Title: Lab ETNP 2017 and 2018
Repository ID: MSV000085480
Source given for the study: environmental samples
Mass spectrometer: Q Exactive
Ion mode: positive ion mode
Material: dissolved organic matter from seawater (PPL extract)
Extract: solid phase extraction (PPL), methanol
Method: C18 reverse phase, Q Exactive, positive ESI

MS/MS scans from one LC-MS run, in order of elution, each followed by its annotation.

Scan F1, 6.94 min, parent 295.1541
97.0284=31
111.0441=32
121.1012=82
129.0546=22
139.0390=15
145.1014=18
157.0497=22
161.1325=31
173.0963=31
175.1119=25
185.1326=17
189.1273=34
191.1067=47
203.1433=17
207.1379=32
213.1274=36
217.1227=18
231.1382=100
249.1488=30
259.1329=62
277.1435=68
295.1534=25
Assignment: C16H23O5+; most likely C16H22O5 as [M+H]+. No structure assigned. Estimated probability 0.96.
Peak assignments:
295.1534: C16H23O5+ (precursor)
277.1435: C16H21O4+ (loss of H2O)
259.1329: C16H19O3+ (loss of 2 H2O)
249.1488: C15H21O3+ (loss of CH2O2)
231.1382: C15H19O2+ (loss of CH2O2 + H2O)
217.1227: C14H17O2+ (loss of C2H6O3)
213.1274: C15H17O+ (loss of CH6O4)
207.1379: C13H19O2+ (loss of C3H4O3)
203.1433: C14H19O+ (loss of C2H4O4)
191.1067: C12H15O2+
189.1273: C13H17O+
185.1326: C14H17+
175.1119: C12H15O+
173.0963: C12H13O+
161.1325: C12H17+
157.0497: C7H9O4+
145.1014: C11H13+
139.0390: C7H7O3+
129.0546: C6H9O3+
121.1012: C9H13+
111.0441: C6H7O2+
97.0284: C5H5O2+

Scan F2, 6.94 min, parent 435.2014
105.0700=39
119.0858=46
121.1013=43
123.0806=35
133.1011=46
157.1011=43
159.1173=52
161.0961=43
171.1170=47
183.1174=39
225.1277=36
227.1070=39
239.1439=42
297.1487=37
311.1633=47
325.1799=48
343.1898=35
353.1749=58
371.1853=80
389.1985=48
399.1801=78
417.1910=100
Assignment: Not annotated.

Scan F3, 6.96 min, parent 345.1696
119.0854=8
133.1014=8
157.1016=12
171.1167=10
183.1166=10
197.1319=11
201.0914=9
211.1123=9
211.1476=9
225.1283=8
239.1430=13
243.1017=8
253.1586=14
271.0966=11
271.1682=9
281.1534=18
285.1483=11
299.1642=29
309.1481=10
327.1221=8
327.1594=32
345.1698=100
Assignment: Composition C20H25O5+; not identified further. Estimated probability 1.00.
Peak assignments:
345.1698: C20H25O5+ (precursor)
327.1594: C20H23O4+ (loss of H2O)
309.1481: C20H21O3+ (loss of 2 H2O)
299.1642: C19H23O3+ (loss of CH2O2)
285.1483: C18H21O3+ (loss of C2H4O2)
281.1534: C19H21O2+ (loss of CH2O2 + H2O)
271.0966: C16H15O4+ (loss of C4H10O)
253.1586: C18H21O+ (loss of C2H4O4)
243.1017: C15H15O3+
239.1430: C17H19O+
225.1283: C16H17O+
211.1476: C16H19+
211.1123: C15H15O+
201.0914: C13H13O2+
197.1319: C15H17+
183.1166: C14H15+
171.1167: C13H15+
157.1016: C12H13+
133.1014: C10H13+
119.0854: C9H11+

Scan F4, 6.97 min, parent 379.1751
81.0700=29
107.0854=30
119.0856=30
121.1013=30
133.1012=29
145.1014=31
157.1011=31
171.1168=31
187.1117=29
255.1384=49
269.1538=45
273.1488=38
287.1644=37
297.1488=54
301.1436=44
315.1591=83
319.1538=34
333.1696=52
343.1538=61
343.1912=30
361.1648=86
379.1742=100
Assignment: C20H27O7+; most likely C20H26O7 as [M+H]+. No structure assigned. Estimated probability 0.92.
Peak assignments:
379.1742: C20H27O7+ (precursor)
361.1648: C20H25O6+ (loss of H2O)
343.1538: C20H23O5+ (loss of 2 H2O)
333.1696: C19H25O5+ (loss of CH2O2)
319.1538: C18H23O5+ (loss of C2H4O2)
315.1591: C19H23O4+ (loss of CH2O2 + H2O)
301.1436: C18H21O4+ (loss of C2H6O3)
297.1488: C19H21O3+ (loss of CH6O4)
287.1644: C18H23O3+ (loss of C2H4O4)
273.1488: C17H21O3+
269.1538: C18H21O2+
255.1384: C17H19O2+
187.1117: C13H15O+
171.1168: C13H15+
157.1011: C12H13+
145.1014: C11H13+
133.1012: C10H13+
121.1013: C9H13+
119.0856: C9H11+
107.0854: C8H11+
81.0700: C6H9+

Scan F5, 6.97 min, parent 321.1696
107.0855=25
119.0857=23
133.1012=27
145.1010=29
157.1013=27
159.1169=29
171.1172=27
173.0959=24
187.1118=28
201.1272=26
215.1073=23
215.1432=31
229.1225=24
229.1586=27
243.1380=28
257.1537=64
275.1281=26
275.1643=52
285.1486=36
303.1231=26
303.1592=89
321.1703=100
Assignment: C18H25O5+; most likely C18H24O5 as [M+H]+. No structure assigned. Estimated probability 0.90.
Peak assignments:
321.1703: C18H25O5+ (precursor)
303.1592: C18H23O4+ (loss of H2O)
285.1486: C18H21O3+ (loss of 2 H2O)
275.1643: C17H23O3+ (loss of CH2O2)
275.1281: C16H19O4+ (loss of C2H6O)
257.1537: C17H21O2+ (loss of CH2O2 + H2O)
243.1380: C16H19O2+ (loss of C2H6O3)
229.1586: C16H21O+ (loss of C2H4O4)
229.1225: C15H17O2+ (loss of C3H8O3)
215.1432: C15H19O+
215.1073: C14H15O2+
201.1272: C14H17O+
187.1118: C13H15O+
173.0959: C12H13O+
171.1172: C13H15+
159.1169: C12H15+
157.1013: C12H13+
145.1010: C11H13+
133.1012: C10H13+
119.0857: C9H11+
107.0855: C8H11+

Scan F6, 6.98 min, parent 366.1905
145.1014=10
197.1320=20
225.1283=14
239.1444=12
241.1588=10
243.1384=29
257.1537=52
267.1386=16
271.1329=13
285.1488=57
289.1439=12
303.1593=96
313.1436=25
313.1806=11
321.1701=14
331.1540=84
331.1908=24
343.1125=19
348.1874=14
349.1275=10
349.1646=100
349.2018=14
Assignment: C19H28NO6+; most likely C19H24O6 as [M+NH4]+. No structure assigned. Estimated probability 0.96.
Peak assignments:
349.1646: C19H25O6+ (loss of NH3)
331.1540: C19H23O5+ (loss of H2O + NH3)
321.1701: C18H25O5+ (loss of CH3NO)
313.1436: C19H21O4+ (loss of 2 H2O + NH3)
303.1593: C18H23O4+ (loss of CH5NO2)
289.1439: C17H21O4+ (loss of C2H7NO2)
285.1488: C18H21O3+ (loss of CH7NO3)
271.1329: C17H19O3+ (loss of C2H9NO3)
267.1386: C18H19O2+ (loss of CH9NO4)
257.1537: C17H21O2+
243.1384: C16H19O2+
241.1588: C17H21O+
225.1283: C16H17O+
197.1320: C15H17+
145.1014: C11H13+

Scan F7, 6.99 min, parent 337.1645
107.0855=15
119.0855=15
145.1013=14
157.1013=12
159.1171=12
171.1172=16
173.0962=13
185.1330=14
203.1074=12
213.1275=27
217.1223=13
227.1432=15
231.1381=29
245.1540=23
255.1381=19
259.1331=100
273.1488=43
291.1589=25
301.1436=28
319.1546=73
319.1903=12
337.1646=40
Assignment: C18H25O6+; most likely C18H24O6 as [M+H]+. No structure assigned. Estimated probability 0.98.
Peak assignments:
337.1646: C18H25O6+ (precursor)
319.1546: C18H23O5+ (loss of H2O)
301.1436: C18H21O4+ (loss of 2 H2O)
291.1589: C17H23O4+ (loss of CH2O2)
273.1488: C17H21O3+ (loss of CH2O2 + H2O)
259.1331: C16H19O3+ (loss of C2H6O3)
255.1381: C17H19O2+ (loss of CH6O4)
245.1540: C16H21O2+ (loss of C2H4O4)
231.1381: C15H19O2+
227.1432: C16H19O+
217.1223: C14H17O2+
213.1275: C15H17O+
203.1074: C13H15O2+
185.1330: C14H17+
173.0962: C12H13O+
171.1172: C13H15+
159.1171: C12H15+
157.1013: C12H13+
145.1013: C11H13+
119.0855: C9H11+
107.0855: C8H11+

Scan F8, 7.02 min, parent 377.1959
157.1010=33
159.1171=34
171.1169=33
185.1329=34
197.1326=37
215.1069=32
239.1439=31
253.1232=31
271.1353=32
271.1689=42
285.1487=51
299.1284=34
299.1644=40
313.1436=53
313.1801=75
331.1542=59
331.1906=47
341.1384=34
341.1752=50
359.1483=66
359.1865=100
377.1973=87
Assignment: C21H29O6+; most likely C21H28O6 as [M+H]+. No structure assigned. Estimated probability 0.94.
Peak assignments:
377.1973: C21H29O6+ (precursor)
359.1865: C21H27O5+ (loss of H2O)
341.1752: C21H25O4+ (loss of 2 H2O)
331.1906: C20H27O4+ (loss of CH2O2)
331.1542: C19H23O5+ (loss of C2H6O)
313.1801: C20H25O3+ (loss of CH2O2 + H2O)
313.1436: C19H21O4+ (loss of C2H8O2)
299.1644: C19H23O3+ (loss of C2H6O3)
299.1284: C18H19O4+ (loss of C3H10O2)
285.1487: C18H21O3+ (loss of C3H8O3)
271.1689: C18H23O2+
239.1439: C17H19O+
215.1069: C14H15O2+
197.1326: C15H17+
185.1329: C14H17+
171.1169: C13H15+
159.1171: C12H15+
157.1010: C12H13+

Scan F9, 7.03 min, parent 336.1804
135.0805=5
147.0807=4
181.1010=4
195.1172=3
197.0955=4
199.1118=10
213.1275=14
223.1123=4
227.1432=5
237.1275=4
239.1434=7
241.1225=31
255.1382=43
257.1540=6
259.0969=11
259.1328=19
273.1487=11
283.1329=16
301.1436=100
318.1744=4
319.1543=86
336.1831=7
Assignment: C18H26NO5+; most likely C18H22O5 as [M+NH4]+. No structure assigned. Estimated probability 0.99.
Peak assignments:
336.1831: C18H26NO5+ (precursor)
319.1543: C18H23O5+ (loss of NH3)
301.1436: C18H21O4+ (loss of H2O + NH3)
283.1329: C18H19O3+ (loss of 2 H2O + NH3)
273.1487: C17H21O3+ (loss of CH5NO2)
259.1328: C16H19O3+ (loss of C2H7NO2)
259.0969: C15H15O4+ (loss of C3H11NO)
257.1540: C17H21O2+ (loss of CH5NO3)
255.1382: C17H19O2+ (loss of CH7NO3)
241.1225: C16H17O2+ (loss of C2H9NO3)
239.1434: C17H19O+ (loss of CH7NO4)
227.1432: C16H19O+
213.1275: C15H17O+
199.1118: C14H15O+
135.0805: C9H11O+

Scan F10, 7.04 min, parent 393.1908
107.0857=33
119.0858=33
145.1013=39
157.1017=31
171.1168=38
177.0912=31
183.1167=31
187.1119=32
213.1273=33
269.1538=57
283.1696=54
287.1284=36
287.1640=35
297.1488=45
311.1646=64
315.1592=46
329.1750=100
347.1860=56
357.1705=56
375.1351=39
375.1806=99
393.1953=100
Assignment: Unknown.

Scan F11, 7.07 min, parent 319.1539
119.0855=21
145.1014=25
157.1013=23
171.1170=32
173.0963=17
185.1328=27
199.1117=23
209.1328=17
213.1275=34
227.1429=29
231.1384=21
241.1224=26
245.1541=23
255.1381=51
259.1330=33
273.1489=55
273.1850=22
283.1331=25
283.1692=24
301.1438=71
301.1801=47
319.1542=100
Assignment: Composition C18H23O5+; not identified further. Estimated probability 1.00.
Peak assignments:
319.1542: C18H23O5+ (precursor)
301.1438: C18H21O4+ (loss of H2O)
283.1331: C18H19O3+ (loss of 2 H2O)
273.1489: C17H21O3+ (loss of CH2O2)
259.1330: C16H19O3+ (loss of C2H4O2)
255.1381: C17H19O2+ (loss of CH2O2 + H2O)
245.1541: C16H21O2+ (loss of C2H2O3)
241.1224: C16H17O2+ (loss of C2H6O3)
231.1384: C15H19O2+ (loss of C3H4O3)
227.1429: C16H19O+ (loss of C2H4O4)
213.1275: C15H17O+
209.1328: C16H17+
199.1117: C14H15O+
185.1328: C14H17+
173.0963: C12H13O+
171.1170: C13H15+
157.1013: C12H13+
145.1014: C11H13+
119.0855: C9H11+

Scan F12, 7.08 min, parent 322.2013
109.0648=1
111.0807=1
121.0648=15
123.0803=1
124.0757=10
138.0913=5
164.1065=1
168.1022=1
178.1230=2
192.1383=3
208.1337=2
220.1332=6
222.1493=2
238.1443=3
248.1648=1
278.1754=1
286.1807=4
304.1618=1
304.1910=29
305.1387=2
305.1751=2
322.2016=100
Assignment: Composition C18H28NO4+; not identified further. Estimated probability 1.00.
Peak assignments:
322.2016: C18H28NO4+ (precursor)
305.1751: C18H25O4+ (loss of NH3)
304.1910: C18H26NO3+ (loss of H2O)
286.1807: C18H24NO2+ (loss of 2 H2O)
278.1754: C16H24NO3+ (loss of C2H4O)
248.1648: C15H22NO2+ (loss of C3H6O2)
238.1443: C13H20NO3+ (loss of C5H8O)
222.1493: C13H20NO2+
220.1332: C13H18NO2+
208.1337: C12H18NO2+
192.1383: C12H18NO+
178.1230: C11H16NO+
168.1022: C9H14NO2+
164.1065: C10H14NO+
138.0913: C8H12NO+
124.0757: C7H10NO+
123.0803: C8H11O+
121.0648: C8H9O+
111.0807: C7H11O+
109.0648: C7H9O+

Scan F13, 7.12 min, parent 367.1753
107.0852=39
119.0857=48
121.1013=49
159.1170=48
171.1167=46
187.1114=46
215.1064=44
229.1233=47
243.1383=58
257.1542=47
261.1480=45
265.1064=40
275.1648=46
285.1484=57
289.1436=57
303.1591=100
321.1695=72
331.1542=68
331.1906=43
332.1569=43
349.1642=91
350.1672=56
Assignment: C19H27O7+; most likely C19H26O7 as [M+H]+. No structure assigned. Estimated probability 0.96.
Peak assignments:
349.1642: C19H25O6+ (loss of H2O)
331.1542: C19H23O5+ (loss of 2 H2O)
321.1695: C18H25O5+ (loss of CH2O2)
303.1591: C18H23O4+ (loss of CH2O2 + H2O)
289.1436: C17H21O4+ (loss of C2H6O3)
285.1484: C18H21O3+ (loss of CH6O4)
275.1648: C17H23O3+ (loss of C2H4O4)
265.1064: C14H17O5+
261.1480: C16H21O3+
257.1542: C17H21O2+
243.1383: C16H19O2+
229.1233: C15H17O2+
215.1064: C14H15O2+
187.1114: C13H15O+
171.1167: C13H15+
159.1170: C12H15+
121.1013: C9H13+
119.0857: C9H11+
107.0852: C8H11+

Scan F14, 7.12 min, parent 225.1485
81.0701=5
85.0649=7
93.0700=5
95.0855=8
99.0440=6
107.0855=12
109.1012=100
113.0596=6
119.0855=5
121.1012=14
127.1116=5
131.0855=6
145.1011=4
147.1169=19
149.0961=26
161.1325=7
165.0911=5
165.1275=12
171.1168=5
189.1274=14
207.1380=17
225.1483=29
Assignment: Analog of 7-methylidene-10-oxo-4-propan-2-ylundec-5-enoic acid (C=C(C=CC(CCC(=O)O)C(C)C)CCC(C)=O); mass difference -28.0313, -C2H4. 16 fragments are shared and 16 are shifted. Formula C13H20O3, [M+H]+. Treat the relationship as a lead only.
Peak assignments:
225.1483: C13H21O3+ (precursor)
207.1380: C13H19O2+ (loss of H2O)
189.1274: C13H17O+ (loss of 2 H2O)
171.1168: C13H15+ (loss of 3 H2O)
165.1275: C11H17O+ (loss of C2H4O2)
165.0911: C10H13O2+ (loss of C3H8O)
161.1325: C12H17+ (loss of CH2O2 + H2O)
149.0961: C10H13O+ (loss of C3H8O2)
147.1169: C11H15+ (loss of C2H6O3)
145.1011: C11H13+ (loss of C2H8O3)
131.0855: C10H11+ (loss of C3H10O3)
127.1116: C8H15O+ (loss of C5H6O2)
121.1012: C9H13+
119.0855: C9H11+
113.0596: C6H9O2+
109.1012: C8H13+
107.0855: C8H11+
99.0440: C5H7O2+
95.0855: C7H11+
93.0700: C7H9+
85.0649: C5H9O+
81.0701: C6H9+

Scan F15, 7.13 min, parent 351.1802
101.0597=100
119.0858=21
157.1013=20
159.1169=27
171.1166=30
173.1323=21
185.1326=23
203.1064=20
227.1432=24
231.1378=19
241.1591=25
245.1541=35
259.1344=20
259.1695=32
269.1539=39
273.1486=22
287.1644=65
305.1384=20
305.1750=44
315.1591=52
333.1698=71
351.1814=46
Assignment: C19H27O6+; most likely C19H26O6 as [M+H]+. No structure assigned. Estimated probability 0.86.
Peak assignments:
351.1814: C19H27O6+ (precursor)
333.1698: C19H25O5+ (loss of H2O)
315.1591: C19H23O4+ (loss of 2 H2O)
305.1750: C18H25O4+ (loss of CH2O2)
305.1384: C17H21O5+ (loss of C2H6O)
287.1644: C18H23O3+ (loss of CH2O2 + H2O)
273.1486: C17H21O3+ (loss of C2H6O3)
269.1539: C18H21O2+ (loss of CH6O4)
259.1695: C17H23O2+ (loss of C2H4O4)
245.1541: C16H21O2+
241.1591: C17H21O+
231.1378: C15H19O2+
227.1432: C16H19O+
203.1064: C13H15O2+
185.1326: C14H17+
173.1323: C13H17+
171.1166: C13H15+
159.1169: C12H15+
157.1013: C12H13+
119.0858: C9H11+
101.0597: C5H9O2+

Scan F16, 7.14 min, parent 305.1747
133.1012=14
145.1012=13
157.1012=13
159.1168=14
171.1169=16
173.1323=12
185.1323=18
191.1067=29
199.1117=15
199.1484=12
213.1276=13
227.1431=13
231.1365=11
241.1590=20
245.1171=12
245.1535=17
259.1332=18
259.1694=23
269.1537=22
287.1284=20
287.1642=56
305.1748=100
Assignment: Composition C18H25O4+; not identified further. Estimated probability 1.00.
Peak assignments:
305.1748: C18H25O4+ (precursor)
287.1642: C18H23O3+ (loss of H2O)
269.1537: C18H21O2+ (loss of 2 H2O)
259.1694: C17H23O2+ (loss of CH2O2)
259.1332: C16H19O3+ (loss of C2H6O)
245.1535: C16H21O2+ (loss of C2H4O2)
245.1171: C15H17O3+ (loss of C3H8O)
241.1590: C17H21O+ (loss of CH2O2 + H2O)
227.1431: C16H19O+ (loss of C2H6O3)
213.1276: C15H17O+ (loss of C3H8O3)
199.1484: C15H19+
199.1117: C14H15O+
191.1067: C12H15O2+
185.1323: C14H17+
173.1323: C13H17+
171.1169: C13H15+
159.1168: C12H15+
157.1012: C12H13+
145.1012: C11H13+
133.1012: C10H13+

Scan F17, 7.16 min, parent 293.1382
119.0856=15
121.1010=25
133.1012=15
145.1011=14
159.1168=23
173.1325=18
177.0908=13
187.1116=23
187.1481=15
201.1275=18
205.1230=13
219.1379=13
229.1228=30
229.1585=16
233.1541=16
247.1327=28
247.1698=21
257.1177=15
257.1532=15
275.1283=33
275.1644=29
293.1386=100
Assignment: Composition C16H21O5+; not identified further. Estimated probability 1.00.
Peak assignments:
293.1386: C16H21O5+ (precursor)
275.1283: C16H19O4+ (loss of H2O)
257.1177: C16H17O3+ (loss of 2 H2O)
247.1327: C15H19O3+ (loss of CH2O2)
229.1228: C15H17O2+ (loss of CH2O2 + H2O)
219.1379: C14H19O2+ (loss of C2H2O3)
205.1230: C13H17O2+ (loss of C3H4O3)
201.1275: C14H17O+ (loss of C2H4O4)
187.1481: C14H19+
187.1116: C13H15O+
177.0908: C11H13O2+
173.1325: C13H17+
159.1168: C12H15+
145.1011: C11H13+
133.1012: C10H13+
121.1010: C9H13+
119.0856: C9H11+

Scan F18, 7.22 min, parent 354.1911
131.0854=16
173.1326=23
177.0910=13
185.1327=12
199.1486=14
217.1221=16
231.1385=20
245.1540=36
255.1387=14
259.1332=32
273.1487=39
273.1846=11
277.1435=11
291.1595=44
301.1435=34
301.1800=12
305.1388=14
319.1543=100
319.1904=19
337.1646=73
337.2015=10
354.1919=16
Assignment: C18H28NO6+; most likely C18H24O6 as [M+NH4]+. No structure assigned. Estimated probability 0.97.
Peak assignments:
354.1919: C18H28NO6+ (precursor)
337.1646: C18H25O6+ (loss of NH3)
319.1543: C18H23O5+ (loss of H2O + NH3)
305.1388: C17H21O5+ (loss of CH7NO)
301.1435: C18H21O4+ (loss of 2 H2O + NH3)
291.1595: C17H23O4+ (loss of CH5NO2)
277.1435: C16H21O4+ (loss of C2H7NO2)
273.1487: C17H21O3+ (loss of CH7NO3)
259.1332: C16H19O3+ (loss of C2H9NO3)
255.1387: C17H19O2+ (loss of CH9NO4)
245.1540: C16H21O2+
231.1385: C15H19O2+
217.1221: C14H17O2+
199.1486: C15H19+
185.1327: C14H17+
177.0910: C11H13O2+
173.1326: C13H17+
131.0854: C10H11+

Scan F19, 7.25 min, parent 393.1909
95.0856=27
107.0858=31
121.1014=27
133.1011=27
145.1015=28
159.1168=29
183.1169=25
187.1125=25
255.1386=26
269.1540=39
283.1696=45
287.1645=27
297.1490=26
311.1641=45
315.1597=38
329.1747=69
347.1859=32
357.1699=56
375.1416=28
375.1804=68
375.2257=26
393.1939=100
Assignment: Unassigned.

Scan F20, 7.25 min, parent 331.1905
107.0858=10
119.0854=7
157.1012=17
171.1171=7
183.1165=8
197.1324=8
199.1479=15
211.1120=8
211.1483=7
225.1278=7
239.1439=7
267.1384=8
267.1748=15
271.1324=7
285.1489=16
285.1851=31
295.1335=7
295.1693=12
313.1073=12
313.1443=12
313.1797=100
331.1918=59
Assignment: Composition C20H27O4+; not identified further. Estimated probability 1.00.
Peak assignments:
331.1918: C20H27O4+ (precursor)
313.1797: C20H25O3+ (loss of H2O)
295.1693: C20H23O2+ (loss of 2 H2O)
285.1851: C19H25O2+ (loss of CH2O2)
285.1489: C18H21O3+ (loss of C2H6O)
271.1324: C17H19O3+ (loss of C3H8O)
267.1748: C19H23O+ (loss of CH2O2 + H2O)
267.1384: C18H19O2+ (loss of C2H8O2)
239.1439: C17H19O+ (loss of C3H8O3)
225.1278: C16H17O+
211.1483: C16H19+
211.1120: C15H15O+
199.1479: C15H19+
197.1324: C15H17+
183.1165: C14H15+
171.1171: C13H15+
157.1012: C12H13+
119.0854: C9H11+
107.0858: C8H11+

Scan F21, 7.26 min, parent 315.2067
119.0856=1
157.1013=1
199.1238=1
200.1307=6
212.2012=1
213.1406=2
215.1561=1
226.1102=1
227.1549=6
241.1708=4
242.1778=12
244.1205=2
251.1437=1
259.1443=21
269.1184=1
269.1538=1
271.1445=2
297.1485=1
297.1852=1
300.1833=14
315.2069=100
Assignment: Composition C19H27N2O2+; not identified further. Estimated probability 0.99.
Peak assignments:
315.2069: C19H27N2O2+ (precursor)
300.1833: C18H24N2O2+•
271.1445: C16H19N2O2+ (loss of C3H8)
269.1538: C18H21O2+ (loss of CH6N2)
259.1443: C15H19N2O2+ (loss of C4H8)
244.1205: C14H16N2O2+•
242.1778: C16H22N2+•
241.1708: C16H21N2+ (loss of C3H6O2)
227.1549: C15H19N2+ (loss of C4H8O2)
200.1307: C13H16N2+•
199.1238: C13H15N2+

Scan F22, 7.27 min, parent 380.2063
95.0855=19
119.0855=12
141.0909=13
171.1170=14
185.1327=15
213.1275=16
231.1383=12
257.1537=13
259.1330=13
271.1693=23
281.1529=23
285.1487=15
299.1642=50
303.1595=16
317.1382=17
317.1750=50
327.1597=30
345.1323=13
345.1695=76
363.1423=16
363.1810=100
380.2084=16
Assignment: C20H30NO6+; most likely C20H26O6 as [M+NH4]+. No structure assigned. Estimated probability 0.95.
Peak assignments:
380.2084: C20H30NO6+ (precursor)
363.1810: C20H27O6+ (loss of NH3)
345.1695: C20H25O5+ (loss of H2O + NH3)
327.1597: C20H23O4+ (loss of 2 H2O + NH3)
317.1750: C19H25O4+ (loss of CH5NO2)
317.1382: C18H21O5+ (loss of C2H9NO)
303.1595: C18H23O4+ (loss of C2H7NO2)
299.1642: C19H23O3+ (loss of CH7NO3)
285.1487: C18H21O3+ (loss of C2H9NO3)
281.1529: C19H21O2+ (loss of CH9NO4)
271.1693: C18H23O2+
259.1330: C16H19O3+
257.1537: C17H21O2+
231.1383: C15H19O2+
213.1275: C15H17O+
185.1327: C14H17+
171.1170: C13H15+
141.0909: C8H13O2+
119.0855: C9H11+
95.0855: C7H11+

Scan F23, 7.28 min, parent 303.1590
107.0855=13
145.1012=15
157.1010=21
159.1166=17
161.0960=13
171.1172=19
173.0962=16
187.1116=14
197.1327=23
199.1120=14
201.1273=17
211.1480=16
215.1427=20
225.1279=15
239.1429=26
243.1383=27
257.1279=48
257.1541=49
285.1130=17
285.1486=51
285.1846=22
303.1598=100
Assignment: Composition C18H23O4+; not identified further. Estimated probability 1.00.
Peak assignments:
303.1598: C18H23O4+ (precursor)
285.1486: C18H21O3+ (loss of H2O)
257.1541: C17H21O2+ (loss of CH2O2)
243.1383: C16H19O2+ (loss of C2H4O2)
239.1429: C17H19O+ (loss of CH2O2 + H2O)
225.1279: C16H17O+ (loss of C2H6O3)
215.1427: C15H19O+ (loss of C3H4O3)
211.1480: C16H19+ (loss of C2H4O4)
201.1273: C14H17O+
199.1120: C14H15O+
197.1327: C15H17+
187.1116: C13H15O+
173.0962: C12H13O+
171.1172: C13H15+
161.0960: C11H13O+
159.1166: C12H15+
157.1010: C12H13+
145.1012: C11H13+
107.0855: C8H11+

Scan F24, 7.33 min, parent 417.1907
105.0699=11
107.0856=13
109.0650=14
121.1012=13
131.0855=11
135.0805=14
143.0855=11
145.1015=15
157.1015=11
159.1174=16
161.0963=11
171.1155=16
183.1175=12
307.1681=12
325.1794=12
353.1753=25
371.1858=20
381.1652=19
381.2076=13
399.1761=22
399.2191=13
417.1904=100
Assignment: Composition C23H29O7+; not identified further. Estimated probability 0.96.
Peak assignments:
417.1904: C23H29O7+ (precursor)
371.1858: C22H27O5+ (loss of CH2O2)
353.1753: C22H25O4+ (loss of CH2O2 + H2O)
325.1794: C21H25O3+ (loss of C2H4O4)
183.1175: C14H15+
161.0963: C11H13O+
159.1174: C12H15+
157.1015: C12H13+
145.1015: C11H13+
143.0855: C11H11+
135.0805: C9H11O+
131.0855: C10H11+
121.1012: C9H13+
109.0650: C7H9O+
107.0856: C8H11+
105.0699: C8H9+

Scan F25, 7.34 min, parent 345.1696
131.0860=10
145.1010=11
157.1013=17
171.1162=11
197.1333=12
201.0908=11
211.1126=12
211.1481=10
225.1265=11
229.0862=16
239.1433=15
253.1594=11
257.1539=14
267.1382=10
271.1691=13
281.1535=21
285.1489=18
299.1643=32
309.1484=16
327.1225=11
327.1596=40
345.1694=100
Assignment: Composition C20H25O5+; not identified further. Estimated probability 1.00.
Peak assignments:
345.1694: C20H25O5+ (precursor)
327.1596: C20H23O4+ (loss of H2O)
309.1484: C20H21O3+ (loss of 2 H2O)
299.1643: C19H23O3+ (loss of CH2O2)
285.1489: C18H21O3+ (loss of C2H4O2)
281.1535: C19H21O2+ (loss of CH2O2 + H2O)
271.1691: C18H23O2+ (loss of C2H2O3)
267.1382: C18H19O2+ (loss of C2H6O3)
257.1539: C17H21O2+ (loss of C3H4O3)
253.1594: C18H21O+ (loss of C2H4O4)
239.1433: C17H19O+
229.0862: C14H13O3+
211.1481: C16H19+
211.1126: C15H15O+
201.0908: C13H13O2+
197.1333: C15H17+
171.1162: C13H15+
157.1013: C12H13+
145.1010: C11H13+
131.0860: C10H11+
